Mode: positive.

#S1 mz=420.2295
strong (>30%): 86.097 [C5H12N+] 170.096 [C12H12N+] 336.173 [C17H26N3O2S+ (loss of C5H8O)]
medium (5-30%): 57.071 [C4H9+] 171.103 174.091 [C11H12NO+] 234.058 [C12H12NO2S+ (loss of C10H22N2O)] 319.147 337.176 420.231 [precursor]
weak (<5%): 84.081 [C5H10N+] 146.096 169.088 172.112 186.091 [C12H12NO+] 202.085
Interpretation: Ion C22H34N3O3S+, likely [M+H]+ of C22H33N3O3S; structure open. Confidence 0.98. Eluted at 20.7 min.
Ranked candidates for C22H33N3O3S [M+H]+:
- CC(C)CC(=O)NCCCCCNS(=O)(=O)c1cccc2c(N(C)C)cccc12 (in silico), p=20%
- none of these, p=80%

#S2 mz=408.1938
strong (>30%): 170.096 [C12H12N+] 174.091 [C11H12NO+] 234.058 [C12H12NO2S+ (loss of C8H18N2O2)]
medium (5-30%): 146.096 [C10H12N+] 186.091 [C12H12NO+] 202.086 [C12H12NO2+] 362.153
weak (<5%): 131.049 171.101
Interpretation: Ion C20H30N3O4S+, likely [M+H]+ of C20H29N3O4S; structure open. Confidence 0.94. Eluted at 20.7 min.
Ranked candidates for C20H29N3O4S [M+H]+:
- CCOC(=O)NCCCCCNS(=O)(=O)c1cccc2c(N(C)C)cccc12 (in silico), p=16%
- none of these, p=84%

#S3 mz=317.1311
strong (>30%): 170.096 [C12H12N+ (loss of C5H9NO2S)] 174.091 [C11H12NO+ (loss of C6H9NOS)]
medium (5-30%): 146.096 [C10H12N+ (loss of C7H9NO2S)] 171.101 186.091 [C12H12NO+ (loss of C5H9NOS)] 202.086 [C12H12NO2+ (loss of C5H9NS)] 234.058 [C12H12NO2S+ (loss of C5H9N)] 317.131 [precursor]
weak (<5%): 131.049
Interpretation: Best ion formula, uncertain: C17H21N2O2S+. Confidence 0.85. Eluted at 20.2 min.

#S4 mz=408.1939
strong (>30%): 170.096 [C12H12N+] 174.091 [C11H12NO+] 234.058 [C12H12NO2S+ (loss of C8H18N2O2)] 362.153 [C18H24N3O3S+ (loss of C2H6O)]
medium (5-30%): 171.101 186.091 [C12H12NO+] 202.086 [C12H12NO2+]
weak (<5%): 131.049 146.096 [C10H12N+]
Interpretation: Ion C20H30N3O4S+, likely [M+H]+ of C20H29N3O4S; structure open. Likely class: Naphthalenes. Confidence 0.94. Eluted at 20.7 min.
Ranked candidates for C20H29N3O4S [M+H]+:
- CCOC(=O)NCCCCCNS(=O)(=O)c1cccc2c(N(C)C)cccc12 (in silico), p=16%
- none of these, p=84%

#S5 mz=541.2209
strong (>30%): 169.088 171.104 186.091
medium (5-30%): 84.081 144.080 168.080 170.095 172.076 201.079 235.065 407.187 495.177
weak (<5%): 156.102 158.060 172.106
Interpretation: Unknown. Eluted at 20.7 min.

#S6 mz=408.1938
strong (>30%): 170.096 [C12H12N+] 174.091 [C11H12NO+] 234.058 [C12H12NO2S+ (loss of C8H18N2O2)] 362.153 [C18H24N3O3S+ (loss of C2H6O)]
medium (5-30%): 171.100 186.091 [C12H12NO+] 202.086 [C12H12NO2+]
weak (<5%): 131.049 146.096 [C10H12N+] 235.061
Interpretation: Ion C20H30N3O4S+, likely [M+H]+ of C20H29N3O4S; structure open. Likely class: Naphthalenes. Confidence 0.94. Eluted at 20.7 min.
Ranked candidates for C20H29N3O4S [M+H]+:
- CCOC(=O)NCCCCCNS(=O)(=O)c1cccc2c(N(C)C)cccc12 (in silico), p=16%
- none of these, p=84%

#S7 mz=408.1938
strong (>30%): 170.096 [C12H12N+] 174.091 [C11H12NO+] 234.058 [C12H12NO2S+ (loss of C8H18N2O2)]
medium (5-30%): 171.101 186.091 [C12H12NO+] 202.086 [C12H12NO2+] 362.153 [C18H24N3O3S+ (loss of C2H6O)]
weak (<5%): 131.049 146.096 [C10H12N+]
Interpretation: Ion C20H30N3O4S+, likely [M+H]+ of C20H29N3O4S; structure open. Confidence 0.94. Eluted at 20.7 min.
Ranked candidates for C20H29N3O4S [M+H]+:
- CCOC(=O)NCCCCCNS(=O)(=O)c1cccc2c(N(C)C)cccc12 (in silico), p=16%
- none of these, p=84%

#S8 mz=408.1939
strong (>30%): 170.096 [C12H12N+] 174.091 [C11H12NO+] 234.058 [C12H12NO2S+ (loss of C8H18N2O2)]
medium (5-30%): 171.100 186.091 [C12H12NO+] 202.086 [C12H12NO2+] 362.153 [C18H24N3O3S+ (loss of C2H6O)]
weak (<5%): 131.049 146.096 [C10H12N+] 184.076
Interpretation: Ion C20H30N3O4S+, likely [M+H]+ of C20H29N3O4S; structure open. Likely class: Naphthalenes. Confidence 0.94. Eluted at 20.7 min.
Ranked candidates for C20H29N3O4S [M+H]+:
- CCOC(=O)NCCCCCNS(=O)(=O)c1cccc2c(N(C)C)cccc12 (in silico), p=16%
- none of these, p=84%

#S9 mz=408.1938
strong (>30%): 170.096 [C12H12N+] 174.091 [C11H12NO+] 234.058 [C12H12NO2S+ (loss of C8H18N2O2)]
medium (5-30%): 171.101 186.091 [C12H12NO+] 202.086 [C12H12NO2+] 362.153 [C18H24N3O3S+ (loss of C2H6O)]
weak (<5%): 131.049 146.096 [C10H12N+] 363.155
Interpretation: Ion C20H30N3O4S+, likely [M+H]+ of C20H29N3O4S; structure open. Confidence 0.94. Eluted at 20.7 min.
Ranked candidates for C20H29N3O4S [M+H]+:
- CCOC(=O)NCCCCCNS(=O)(=O)c1cccc2c(N(C)C)cccc12 (in silico), p=16%
- none of these, p=84%

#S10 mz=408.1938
strong (>30%): 170.096 [C12H12N+] 174.091 [C11H12NO+] 234.058 [C12H12NO2S+ (loss of C8H18N2O2)]
medium (5-30%): 171.101 186.091 [C12H12NO+] 202.086 [C12H12NO2+] 362.153 [C18H24N3O3S+ (loss of C2H6O)]
weak (<5%): 131.049 146.096 [C10H12N+] 363.156
Interpretation: Ion C20H30N3O4S+, likely [M+H]+ of C20H29N3O4S; structure open. Likely class: Naphthalenes. Confidence 0.94. Eluted at 20.7 min.
Ranked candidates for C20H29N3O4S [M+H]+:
- CCOC(=O)NCCCCCNS(=O)(=O)c1cccc2c(N(C)C)cccc12 (in silico), p=16%
- none of these, p=84%

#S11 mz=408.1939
strong (>30%): 170.096 [C12H12N+] 174.091 [C11H12NO+] 234.058 [C12H12NO2S+ (loss of C8H18N2O2)]
medium (5-30%): 171.101 186.091 [C12H12NO+] 202.086 [C12H12NO2+] 362.153 [C18H24N3O3S+ (loss of C2H6O)]
weak (<5%): 131.049 146.096 [C10H12N+]
Interpretation: Ion C20H30N3O4S+, likely [M+H]+ of C20H29N3O4S; structure open. Confidence 0.94. Eluted at 20.7 min.
Ranked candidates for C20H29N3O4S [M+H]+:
- CCOC(=O)NCCCCCNS(=O)(=O)c1cccc2c(N(C)C)cccc12 (in silico), p=16%
- none of these, p=84%

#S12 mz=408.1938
strong (>30%): 170.096 [C12H12N+] 174.091 [C11H12NO+] 234.058 [C12H12NO2S+ (loss of C8H18N2O2)]
medium (5-30%): 171.101 186.091 [C12H12NO+] 202.086 [C12H12NO2+] 362.153 [C18H24N3O3S+ (loss of C2H6O)]
weak (<5%): 146.096 [C10H12N+]
Interpretation: Ion C20H30N3O4S+, likely [M+H]+ of C20H29N3O4S; structure open. Confidence 0.94. Eluted at 20.7 min.
Ranked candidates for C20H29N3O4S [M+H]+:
- CCOC(=O)NCCCCCNS(=O)(=O)c1cccc2c(N(C)C)cccc12 (in silico), p=16%
- none of these, p=84%

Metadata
Source given for the study: environmental samples
Material: fracking fluid
Method: carboxylic derivatization
Study: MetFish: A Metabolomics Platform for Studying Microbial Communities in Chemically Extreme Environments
